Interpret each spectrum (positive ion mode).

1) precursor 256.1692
152.061 = 0.153 (C12H8+•), 165.070 = 0.157, 166.077 = 0.088, 167.085 = 1.000 (C13H11+), 168.089 = 0.125
Annotation: Composition C17H22NO+; not identified further. Class: Benzene and substituted derivatives. RT = 4.0 min

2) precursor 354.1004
105.070 = 0.043 (C8H9+), 107.086 = 0.044 (C8H11+), 112.077 = 0.083, 123.044 = 0.138 (C7H7O2+), 133.065 = 0.070 (C9H9O+), 137.084 = 0.048, 143.048 = 0.041 (C10H7O+), 147.044 = 0.111 (C9H7O2+), 150.090 = 0.041, 151.099 = 0.080, 152.107 = 0.124 (C9H14NO+), 161.060 = 0.136 (C10H9O2+), 171.043 = 0.107, 189.055 = 1.000 (C11H9O3+), 190.057 = 0.134, 274.143 = 0.622 (C16H20NO3+), 275.145 = 0.136, 354.100 = 0.068 (C16H20NO6S+ precursor)
Annotation: Likely formula C16H19NO6S ([M+H]+, ion C16H20NO6S+). RT = 4.0 min.
Structure candidates for C16H19NO6S [M+H]+, most likely first: O=C(C=CC=Cc1ccc(O)c(OS(=O)(=O)O)c1)N1CCCCC1 (in silico): 0.08; O=C(C=CC=Cc1ccc(OS(=O)(=O)O)c(O)c1)N1CCCCC1 (in silico): 0.07; something else: 0.85

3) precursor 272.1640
152.062 = 0.103 (C12H8+•), 165.070 = 0.102, 166.077 = 0.052, 167.085 = 1.000 (C13H11+ (*C(c1ccccc1)c1ccccc1)), 168.089 = 0.138
Annotation: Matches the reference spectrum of Diphenhydramine-N-oxide. Formula C17H21NO2, ion [M+H]+, structure C[N+](C)([O-])CCOC(c1ccccc1)c1ccccc1. RT = 4.2 min

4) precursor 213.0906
84.960 = 0.098, 98.975 = 0.142, 116.986 = 0.105, 141.069 = 0.075 (C11H9+), 142.075 = 0.042, 149.061 = 0.031, 152.062 = 1.000 (C12H8+•), 153.069 = 0.730 (C12H9+), 154.073 = 0.067, 169.062 = 0.042, 170.072 = 0.055, 180.055 = 0.122, 181.065 = 0.430 (C13H9O+), 182.071 = 0.102, 197.059 = 0.073 (C13H9O2+), 198.067 = 0.046, 201.054 = 0.041, 213.092 = 0.232 (C14H13O2+ precursor)
Annotation: Composition C14H13O2+; not identified further. Class: Phenols. RT = 4.3 min

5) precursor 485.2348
151.076 = 0.116 (C9H11O2+), 209.114 = 0.060 (C10H18NaO3+), 307.185 = 0.118, 309.204 = 1.000 (C16H30NaO4+), 310.206 = 0.142, 311.160 = 0.108, 311.205 = 0.047 (C14H31O7+), 312.164 = 0.046, 353.188 = 0.059, 368.885 = 0.063, 410.835 = 0.063, 428.856 = 0.084, 446.864 = 0.081, 485.231 = 0.056 (C22H38NaO10+ precursor)
Annotation: Likely formula C22H38O10 ([M+Na]+, ion C22H38NaO10+). RT = 4.6 min

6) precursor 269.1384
98.977 = 0.066, 135.042 = 0.045, 139.039 = 0.127 (C7H7O3+), 153.054 = 0.174 (C8H9O3+), 209.117 = 1.000 (C12H17O3+), 210.122 = 0.114
Annotation: Composition C14H21O5+; not identified further. Another ion of the same compound would help confirm this. RT = 4.7 min

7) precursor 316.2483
84.960 = 0.062, 85.029 = 0.432 (C4H5O2+), 98.975 = 0.106, 99.045 = 0.101 (C5H7O2+), 105.034 = 0.350 (C7H5O+), 107.088 = 0.050, 116.983 = 0.068, 141.069 = 0.064 (C11H9+), 144.100 = 0.057, 145.102 = 0.066 (C11H13+), 149.060 = 1.000 (C9H9O2+), 150.063 = 0.159, 161.130 = 0.060, 169.063 = 0.058, 179.069 = 0.058, 222.943 = 0.070, 250.939 = 0.077, 316.251 = 0.104 (C17H34NO4+ precursor)
Annotation: Composition C17H34NO4+; not identified further. Class: Fatty Acyls. RT = 4.8 min

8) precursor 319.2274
93.069 = 0.200 (C7H9+), 95.086 = 0.262 (C7H11+), 107.085 = 0.215 (C8H11+), 109.101 = 0.477 (C8H13+), 119.086 = 0.215 (C9H11+), 121.102 = 0.632 (C9H13+), 123.117 = 0.239 (C9H15+), 133.102 = 0.322 (C10H13+), 135.117 = 0.273 (C10H15+), 145.101 = 0.237 (C11H13+), 147.117 = 0.596 (C11H15+), 149.133 = 0.294 (C11H17+), 159.117 = 0.256 (C12H15+), 165.125 = 0.206, 255.212 = 1.000 (C19H27+), 273.221 = 0.801 (C19H29O+), 301.215 = 0.259 (C20H29O2+), 319.229 = 0.351 (C20H31O3+ precursor)
Annotation: Composition C20H31O3+; not identified further. RT = 5.0 min

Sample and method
Sample origin: Homo sapiens
Mass spectrometer: impact
Preparation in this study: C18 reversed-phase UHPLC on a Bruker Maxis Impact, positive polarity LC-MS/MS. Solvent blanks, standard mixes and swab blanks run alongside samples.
Material: Urine
Method: C18 RP-UHPLC, positive mode, Bruker Maxis Impact
Clinical group: non-type 1 diabetes
Dataset: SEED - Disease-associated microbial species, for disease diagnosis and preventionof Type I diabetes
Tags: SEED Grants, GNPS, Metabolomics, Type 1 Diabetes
